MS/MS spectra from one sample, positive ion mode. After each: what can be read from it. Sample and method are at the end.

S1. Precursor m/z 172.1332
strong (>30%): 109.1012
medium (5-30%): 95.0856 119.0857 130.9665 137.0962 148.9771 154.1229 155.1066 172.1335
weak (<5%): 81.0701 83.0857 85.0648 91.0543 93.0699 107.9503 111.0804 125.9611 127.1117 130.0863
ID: Likely formula C9H14O2 ([M+NH4]+, ion C9H18NO2+). Eluted at 2.0 min.

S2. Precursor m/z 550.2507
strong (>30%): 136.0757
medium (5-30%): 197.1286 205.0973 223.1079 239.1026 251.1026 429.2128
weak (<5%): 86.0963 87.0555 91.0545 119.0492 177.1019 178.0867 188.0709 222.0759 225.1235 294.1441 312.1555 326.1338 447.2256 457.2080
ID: Likely formula C25H35N5O9 ([M+H]+, ion C25H36N5O9+). Class: Polypeptides. Eluted at 2.1 min.
Candidates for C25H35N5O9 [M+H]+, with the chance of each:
- CC(C)CC(NC(=O)C1CCC(=O)N1)C(=O)NC(CO)C(=O)NC(Cc1ccc(O)cc1)C(=O)NCC(=O)O (in silico) 12%
- CCC(C)C(NC(=O)C1CCC(=O)N1)C(=O)NC(CO)C(=O)NC(Cc1ccc(O)cc1)C(=O)NCC(=O)O (in silico) 4%
- not listed 84%

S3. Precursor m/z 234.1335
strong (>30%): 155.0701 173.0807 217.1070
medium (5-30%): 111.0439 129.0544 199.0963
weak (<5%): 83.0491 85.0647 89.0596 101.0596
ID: The ion is C10H20NO5+. Eluted at 2.2 min.

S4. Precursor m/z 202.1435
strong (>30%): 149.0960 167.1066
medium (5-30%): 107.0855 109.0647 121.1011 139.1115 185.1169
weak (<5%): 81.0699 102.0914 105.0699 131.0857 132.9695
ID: Likely formula C10H16O3 ([M+NH4]+, ion C10H20NO3+). Class: Lactones. Eluted at 2.2 min.
Candidates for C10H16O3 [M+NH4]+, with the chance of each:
- CC(=O)CCCCC1CCC(=O)O1 (in silico) 17%
- CC(=O)CCC1CC(=O)OC1(C)C 3%
- 6,6-dimethyl-5-(2-oxopropyl)oxan-2-one, CC(=O)CC1CCC(=O)OC1(C)C 3%
- not listed 77%

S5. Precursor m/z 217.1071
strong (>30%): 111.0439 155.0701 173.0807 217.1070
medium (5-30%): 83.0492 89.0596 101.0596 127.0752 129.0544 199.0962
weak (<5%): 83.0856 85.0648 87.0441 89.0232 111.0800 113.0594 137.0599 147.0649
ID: Main product ions: 173.0807 C8H13O4+, 155.0701 C8H11O3+, 129.0544 C6H9O3+, 111.0439 C6H7O2+, 101.0596 C5H9O2+, 83.0492 C5H7O+. The ion is C10H17O5+. Eluted at 2.2 min.

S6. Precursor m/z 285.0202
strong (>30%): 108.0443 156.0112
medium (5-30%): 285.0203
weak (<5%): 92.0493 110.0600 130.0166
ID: C10H9ClN4O2S, seen as [M+H]+. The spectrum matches Sulfachloropyridazine, n1nc(Cl)ccc1NS(=O)(=O)c1ccc(N)cc1 (MSI level 2). (Benzene and substituted derivatives). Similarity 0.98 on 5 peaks. Eluted at 2.3 min.

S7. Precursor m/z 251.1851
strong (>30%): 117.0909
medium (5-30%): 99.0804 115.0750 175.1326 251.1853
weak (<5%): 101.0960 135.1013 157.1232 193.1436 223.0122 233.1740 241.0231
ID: Main product ions: 175.1326 C9H19O3+, 117.0909 C6H13O2+, 115.0750 C6H11O2+, 99.0804 C6H11O+. Likely formula C12H26O5 ([M+H]+, ion C12H27O5+). Class: Organooxygen compounds. Eluted at 2.3 min.
Candidates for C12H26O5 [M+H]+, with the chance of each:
- CC(O)COCC(C)OC(C)COCC(C)O 29%
- Tetrapropylene glycol, CC(O)COC(C)COC(C)COC(C)CO 18%
- CC(O)COC(C)COCC(C)OCC(C)O 17%
- 1-[2-[2-(2-hydroxypropoxy)propoxy]propoxy]propan-2-ol, CC(O)COCC(C)OCC(C)OCC(C)O 9%
- 3-[3-[3-(3-hydroxypropoxy)propoxy]propoxy]propan-1-ol, OCCCOCCCOCCCOCCCO 9%
- not listed 18%

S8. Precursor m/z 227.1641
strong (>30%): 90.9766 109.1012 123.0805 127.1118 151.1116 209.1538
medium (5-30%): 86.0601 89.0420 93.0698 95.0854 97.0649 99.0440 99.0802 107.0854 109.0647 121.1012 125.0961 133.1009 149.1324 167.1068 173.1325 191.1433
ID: Assigned ions: 151.1116 C10H15O+, 123.0805 C8H11O+, 109.1012 C8H13+. Likely formula C13H22O3 ([M+H]+, ion C13H23O3+). Eluted at 2.4 min.
Candidates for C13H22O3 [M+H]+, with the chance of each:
- 6,6-dimethyl-2,5,10-undecanetrione, CC(=O)CCCC(C)(C)C(=O)CCC(C)=O 19%
- not listed 81%

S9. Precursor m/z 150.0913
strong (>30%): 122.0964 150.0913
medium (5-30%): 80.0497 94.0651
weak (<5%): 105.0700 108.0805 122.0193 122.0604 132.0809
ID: The ion is C9H12NO+. Eluted at 2.4 min.

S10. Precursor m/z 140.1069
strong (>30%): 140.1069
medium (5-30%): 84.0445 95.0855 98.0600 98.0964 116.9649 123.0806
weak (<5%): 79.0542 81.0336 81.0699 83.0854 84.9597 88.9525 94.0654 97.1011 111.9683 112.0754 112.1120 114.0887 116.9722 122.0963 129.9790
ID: The ion is C8H14NO+. Eluted at 2.5 min.

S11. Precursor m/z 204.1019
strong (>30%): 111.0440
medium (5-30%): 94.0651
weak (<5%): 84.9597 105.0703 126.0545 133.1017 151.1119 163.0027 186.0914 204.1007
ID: The ion is C12H14NO2+. Eluted at 2.5 min.
Candidates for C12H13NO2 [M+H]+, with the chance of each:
- [5-(anilinomethyl)furan-2-yl]methanol, OCc1ccc(CNc2ccccc2)o1 18%
- not listed 82%

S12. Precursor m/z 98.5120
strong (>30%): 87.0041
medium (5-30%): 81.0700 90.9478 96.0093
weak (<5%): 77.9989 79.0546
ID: No annotation. Eluted at 2.5 min.

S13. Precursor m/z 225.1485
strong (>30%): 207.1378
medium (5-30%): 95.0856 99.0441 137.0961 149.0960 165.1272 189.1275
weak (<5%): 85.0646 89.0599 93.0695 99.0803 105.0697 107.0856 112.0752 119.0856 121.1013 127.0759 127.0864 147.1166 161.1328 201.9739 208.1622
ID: Likely formula C13H20O3 ([M+H]+, ion C13H21O3+). Eluted at 2.6 min.

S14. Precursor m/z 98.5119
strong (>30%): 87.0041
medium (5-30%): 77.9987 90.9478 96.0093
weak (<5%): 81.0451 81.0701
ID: No annotation. Eluted at 2.6 min.

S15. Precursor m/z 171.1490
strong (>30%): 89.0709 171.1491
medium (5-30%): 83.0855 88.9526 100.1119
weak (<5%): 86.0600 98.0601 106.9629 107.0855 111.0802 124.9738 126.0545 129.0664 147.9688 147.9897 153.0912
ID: Likely formula C9H18N2O ([M+H]+, ion C9H19N2O+). Eluted at 2.6 min.
Candidates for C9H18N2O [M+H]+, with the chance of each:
- 2-amino-N-cyclohexylpropanamide, CC(N)C(=O)NC1CCCCC1 14%
- 1-Cyclohexyl-3-ethylurea, CCNC(=O)NC1CCCCC1 6%
- not listed 80%

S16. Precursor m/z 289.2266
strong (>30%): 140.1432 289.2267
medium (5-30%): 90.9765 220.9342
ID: Best structure, with high confidence: Bupivacaine, CCCCN1CCCCC1C(=O)Nc1c(C)cccc1C (C18H28N2O, [M+H]+). Class: Carboxylic acids and derivatives. Eluted at 2.7 min.
Candidates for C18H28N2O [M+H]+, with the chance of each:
- Bupivacaine, CCCCN1CCCCC1C(=O)Nc1c(C)cccc1C 92%
- not listed 8%

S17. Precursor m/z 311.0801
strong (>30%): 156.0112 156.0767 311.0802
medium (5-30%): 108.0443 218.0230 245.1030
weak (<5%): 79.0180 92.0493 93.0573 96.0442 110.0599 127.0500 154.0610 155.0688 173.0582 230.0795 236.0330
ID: Fragment formulas: 156.0767 C6H10N3O2+, 156.0112 C6H6NO2S+, 108.0443 C6H6NO+. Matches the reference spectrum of Sulfadimethoxine. Formula C12H14N4O4S, ion [M+H]+, structure COc1cc(NS(=O)(=O)c2ccc(N)cc2)nc(OC)n1. Belongs to Benzenoids > Benzene and substituted derivatives. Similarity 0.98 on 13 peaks. Eluted at 2.9 min.

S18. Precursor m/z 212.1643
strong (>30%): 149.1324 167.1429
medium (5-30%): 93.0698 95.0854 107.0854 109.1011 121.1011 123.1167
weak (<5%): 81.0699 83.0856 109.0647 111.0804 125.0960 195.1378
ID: Peaks explained: 167.1429 C11H19O+, 149.1324 C11H17+, 109.1011 C8H13+. The ion is C12H22NO2+. Eluted at 2.9 min.

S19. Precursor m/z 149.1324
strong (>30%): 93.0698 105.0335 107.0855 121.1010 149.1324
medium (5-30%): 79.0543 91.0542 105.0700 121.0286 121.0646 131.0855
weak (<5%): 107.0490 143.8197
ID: Fragments: 121.1010 C9H13+, 107.0855 C8H11+, 93.0698 C7H9+. The ion is C11H17+. Eluted at 3.0 min.

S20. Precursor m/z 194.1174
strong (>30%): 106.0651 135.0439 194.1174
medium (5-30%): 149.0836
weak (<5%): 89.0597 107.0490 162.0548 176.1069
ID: Fragments: 135.0439 C8H7O2+, 106.0651 C7H8N+. Likely formula C11H15NO2 ([M+H]+, ion C11H16NO2+). Eluted at 3.0 min.
Candidates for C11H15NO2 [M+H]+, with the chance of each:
- ethyl 3-(4-aminophenyl)propanoate, CCOC(=O)CCc1ccc(N)cc1 12%
- not listed 88%

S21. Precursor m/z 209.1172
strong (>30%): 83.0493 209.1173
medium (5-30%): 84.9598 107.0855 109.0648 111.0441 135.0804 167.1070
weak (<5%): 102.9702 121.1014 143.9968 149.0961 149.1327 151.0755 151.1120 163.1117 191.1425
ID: Assigned ions: 135.0804 C9H11O+, 109.0648 C7H9O+, 83.0493 C5H7O+. The ion is C12H17O3+. Eluted at 3.0 min.

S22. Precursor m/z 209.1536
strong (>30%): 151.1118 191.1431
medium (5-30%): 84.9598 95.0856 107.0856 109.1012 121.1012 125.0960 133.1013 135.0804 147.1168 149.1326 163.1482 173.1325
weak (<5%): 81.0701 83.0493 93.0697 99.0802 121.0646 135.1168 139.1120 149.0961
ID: The ion is C13H21O2+. Eluted at 3.1 min.

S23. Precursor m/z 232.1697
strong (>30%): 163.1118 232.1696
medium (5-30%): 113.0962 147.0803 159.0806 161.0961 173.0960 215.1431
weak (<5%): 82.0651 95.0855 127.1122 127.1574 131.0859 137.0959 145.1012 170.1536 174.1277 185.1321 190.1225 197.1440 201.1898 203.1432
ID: The ion is C15H22NO+. Eluted at 3.1 min.

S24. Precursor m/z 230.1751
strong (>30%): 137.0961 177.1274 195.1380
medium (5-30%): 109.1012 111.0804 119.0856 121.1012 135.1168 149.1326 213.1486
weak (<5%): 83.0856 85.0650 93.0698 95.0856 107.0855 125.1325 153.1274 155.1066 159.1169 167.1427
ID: Assigned ions: 195.1380 C12H19O2+, 177.1274 C12H17O+, 137.0961 C9H13O+, 121.1012 C9H13+. Likely formula C12H20O3 ([M+NH4]+, ion C12H24NO3+). Class: Lactones. Eluted at 3.1 min.

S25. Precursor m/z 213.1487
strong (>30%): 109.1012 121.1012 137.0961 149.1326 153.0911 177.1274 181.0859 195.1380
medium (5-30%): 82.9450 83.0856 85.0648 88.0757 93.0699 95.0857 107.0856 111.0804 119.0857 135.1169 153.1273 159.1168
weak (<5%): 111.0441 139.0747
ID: Fragment formulas: 137.0961 C9H13O+, 121.1012 C9H13+. Likely formula C12H20O3 ([M+H]+, ion C12H21O3+). Eluted at 3.1 min.

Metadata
Sample origin: Homo sapiens
Mass spectrometer: Q Exactive
Sample: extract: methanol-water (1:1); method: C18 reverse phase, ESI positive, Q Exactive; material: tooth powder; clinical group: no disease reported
Study: phase2 1000 teeth
